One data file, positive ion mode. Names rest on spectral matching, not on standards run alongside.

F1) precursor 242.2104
	productMz:95.0851, rel:100, label:C7H11+
	productMz:189.1629, rel:90, label:C14H21+ (loss of 2 H2O + NH3)
	productMz:97.1008, rel:68, label:C7H13+
	productMz:109.1007, rel:64, label:C8H13+
	productMz:81.0697, rel:60, label:C6H9+
	productMz:83.0853, rel:43, label:C6H11+
	productMz:207.1735, rel:39, label:C14H23O+ (loss of H2O + NH3)
	productMz:123.1162, rel:38, label:C9H15+
	productMz:133.1006, rel:32, label:C10H13+
	productMz:242.2103, rel:26, label:precursor
-> Composition C14H28NO2+; not identified further. Confidence 1.00. Observed at 587 s.

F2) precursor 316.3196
	productMz:316.3196, rel:100, label:precursor
	productMz:106.0858, rel:26
	productMz:88.0754, rel:12
	productMz:85.1010, rel:3, label:C6H13+
	productMz:298.3081, rel:1
	productMz:102.0909, rel:1
-> Composition C19H42NO2+; not identified further. Confidence 1.00. Observed at 591 s.

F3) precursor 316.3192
	productMz:316.3193, rel:100, label:precursor
	productMz:106.0857, rel:25
	productMz:88.0753, rel:15
	productMz:85.1009, rel:2, label:C6H13+
	productMz:255.2304, rel:2
	productMz:298.3085, rel:1, label:C19H40NO+ (loss of H2O)
-> Composition C19H42NO2+; not identified further. Confidence 1.00. Observed at 597 s.

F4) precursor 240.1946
	productMz:83.0489, rel:100, label:C5H7O+
	productMz:130.1584, rel:51, label:C8H20N+
	productMz:240.1947, rel:17, label:precursor
	productMz:156.1377, rel:5, label:C9H18NO+ (loss of C5H8O)
-> Composition C14H26NO2+; not identified further. Confidence 0.99. Observed at 603 s.
Candidates for C14H25NO2 [M+H]+, with the chance of each: [5-[(octylamino)methyl]furan-2-yl]methanol, CCCCCCCCNCc1ccc(CO)o1, p=0.43; [5-[(dibutylamino)methyl]furan-2-yl]methanol, CCCCN(CCCC)Cc1ccc(CO)o1, p=0.10; something else, p=0.47

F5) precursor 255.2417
	productMz:130.1582, rel:100, label:C8H20N+
	productMz:255.2414, rel:37, label:precursor
	productMz:156.1374, rel:11, label:C9H18NO+ (loss of C6H13N)
	productMz:83.0851, rel:2
	productMz:100.0751, rel:1
-> C15H31N2O+; most likely C15H30N2O as [M+H]+. No structure assigned. Likely class: Organic carbonic acids and derivatives. Confidence 0.99. Observed at 614 s.
Candidates for C15H30N2O [M+H]+, with the chance of each: 1,1-dibutyl-3-cyclohexylurea, CCCCN(CCCC)C(=O)NC1CCCCC1, p=0.25; 3-cyclohexyl-1,1-bis(2-methylpropyl)urea, CC(C)CN(CC(C)C)C(=O)NC1CCCCC1, p=0.17; something else, p=0.58

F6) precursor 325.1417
	productMz:179.0847, rel:100, label:C14H11+
	productMz:307.1317, rel:52, label:C20H19O3+ (loss of H2O)
	productMz:209.1162, rel:48, label:C12H17O3+
	productMz:207.1160, rel:39, label:C16H15+
	productMz:237.1094, rel:34
	productMz:308.2930, rel:33
	productMz:279.1721, rel:21
	productMz:205.0642, rel:19, label:C15H9O+
	productMz:325.1412, rel:17, label:precursor
	productMz:223.1318, rel:16
-> Composition C20H21O4+; not identified further. Confidence 1.00. Observed at 618 s.

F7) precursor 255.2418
	productMz:130.1584, rel:100, label:C8H20N+
	productMz:255.2418, rel:43, label:precursor
	productMz:156.1376, rel:11, label:C9H18NO+ (loss of C6H13N)
	productMz:83.0853, rel:2
	productMz:100.0752, rel:2
-> C15H31N2O+; most likely C15H30N2O as [M+H]+. No structure assigned. Likely class: Organic carbonic acids and derivatives. Confidence 0.99. Observed at 620 s.
Candidates for C15H30N2O [M+H]+, with the chance of each: 1,1-dibutyl-3-cyclohexylurea, CCCCN(CCCC)C(=O)NC1CCCCC1, p=0.25; 3-cyclohexyl-1,1-bis(2-methylpropyl)urea, CC(C)CN(CC(C)C)C(=O)NC1CCCCC1, p=0.17; something else, p=0.58

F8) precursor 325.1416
	productMz:265.1212, rel:100, label:C18H17O2+ (loss of C2H4O2)
	productMz:133.0642, rel:46, label:C9H9O+
	productMz:293.1511, rel:41
	productMz:247.1458, rel:37
	productMz:325.1416, rel:35, label:precursor
	productMz:209.1163, rel:35, label:C12H17O3+
	productMz:307.1679, rel:23
	productMz:237.1118, rel:22, label:C13H17O4+ (loss of C7H4)
	productMz:237.0892, rel:21, label:C16H13O2+ (loss of C4H8O2)
	productMz:95.0851, rel:21, label:C7H11+
-> Composition C20H21O4+; not identified further. Confidence 0.98. Observed at 624 s.

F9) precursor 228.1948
	productMz:95.0851, rel:100, label:C7H11+
	productMz:175.1474, rel:87, label:C13H19+ (loss of 2 H2O + NH3)
	productMz:109.1006, rel:66, label:C8H13+
	productMz:81.0696, rel:44, label:C6H9+
	productMz:193.1580, rel:35, label:C13H21O+ (loss of H2O + NH3)
	productMz:83.0852, rel:34, label:C6H11+
	productMz:97.1008, rel:28, label:C7H13+
	productMz:163.9639, rel:27
	productMz:133.1006, rel:22, label:C10H13+ (loss of C3H13NO2)
	productMz:119.0852, rel:19, label:C9H11+
-> Composition C13H26NO2+; not identified further. Likely class: Fatty Acyls. Confidence 1.00. Observed at 626 s.

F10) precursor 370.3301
	productMz:335.2926, rel:100, label:C22H39O2+ (loss of H2O + NH3)
	productMz:214.1792, rel:91, label:C12H24NO2+
	productMz:95.0851, rel:87, label:C7H11+
	productMz:81.0697, rel:70, label:C6H9+
	productMz:352.3196, rel:49, label:C22H42NO2+ (loss of H2O)
	productMz:161.1317, rel:42, label:C12H17+
	productMz:109.1006, rel:42, label:C8H13+
	productMz:83.0852, rel:30, label:C6H11+
	productMz:179.1424, rel:30, label:C12H19O+
	productMz:229.1788, rel:29, label:C13H25O3+
-> Composition C22H44NO3+; not identified further. Confidence 0.99. Observed at 627 s.

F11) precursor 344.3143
	productMz:88.0753, rel:100, label:C4H10NO+
	productMz:283.2614, rel:50, label:C18H35O2+ (loss of C2H7NO)
	productMz:344.3136, rel:35, label:precursor
	productMz:106.0857, rel:26, label:C4H12NO2+
	productMz:295.2247, rel:24
	productMz:267.2302, rel:10, label:C17H31O2+ (loss of C3H11NO)
	productMz:95.0850, rel:5, label:C7H11+
	productMz:109.1005, rel:4
	productMz:81.0696, rel:4
	productMz:277.2146, rel:3
-> C20H42NO3+; most likely C20H41NO3 as [M+H]+. No structure assigned. Likely class: Fatty Acyls. Confidence 0.99. Observed at 632 s.
Candidates for C20H41NO3 [M+H]+, with the chance of each: N,N-bis(2-hydroxyethyl)hexadecanamide, CCCCCCCCCCCCCCCC(=O)N(CCO)CCO, p=0.45; 2-(2-hydroxyethylamino)ethyl hexadecanoate, CCCCCCCCCCCCCCCC(=O)OCCNCCO (in silico), p=0.05; something else, p=0.50

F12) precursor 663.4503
	productMz:495.2637, rel:100, label:C30H40O4P+
	productMz:439.2012, rel:62, label:C26H32O4P+
	productMz:551.3265, rel:52, label:C34H48O4P+
	productMz:383.1390, rel:40, label:C22H24O4P+
	productMz:327.0764, rel:28
	productMz:607.3889, rel:26, label:C38H56O4P+ (loss of C4H8)
	productMz:663.4515, rel:7, label:precursor
	productMz:127.9573, rel:1
-> C42H63O4P, seen as [M+H]+. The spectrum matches Tris(2,4-di-tert-butylphenyl)phosphate, CC(C)(C)c1ccc(OP(=O)(Oc2ccc(C(C)(C)C)cc2C(C)(C)C)Oc2ccc(C(C)(C)C)cc2C(C)(C)C)c(C(C)(C)C)c1 (MSI level 2). Regioisomers cannot be ruled out by MS2. Compound class: Organic acids and derivatives > Organic phosphoric acids and derivatives. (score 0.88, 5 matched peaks). Observed at 647 s.

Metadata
Source given for the study: environmental samples
Instrument: Q Exactive
Preparation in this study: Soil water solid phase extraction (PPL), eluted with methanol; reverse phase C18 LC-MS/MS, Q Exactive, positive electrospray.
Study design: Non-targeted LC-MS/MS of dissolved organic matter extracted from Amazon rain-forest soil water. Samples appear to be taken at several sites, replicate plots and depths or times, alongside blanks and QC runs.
Run details: method: C18 reverse phase, positive mode, Q Exactive; setting: Amazon rain-forest soil; extract: solid phase extraction (PPL), methanol; material: soil dissolved organic matter
Project: Soil DOM
Repository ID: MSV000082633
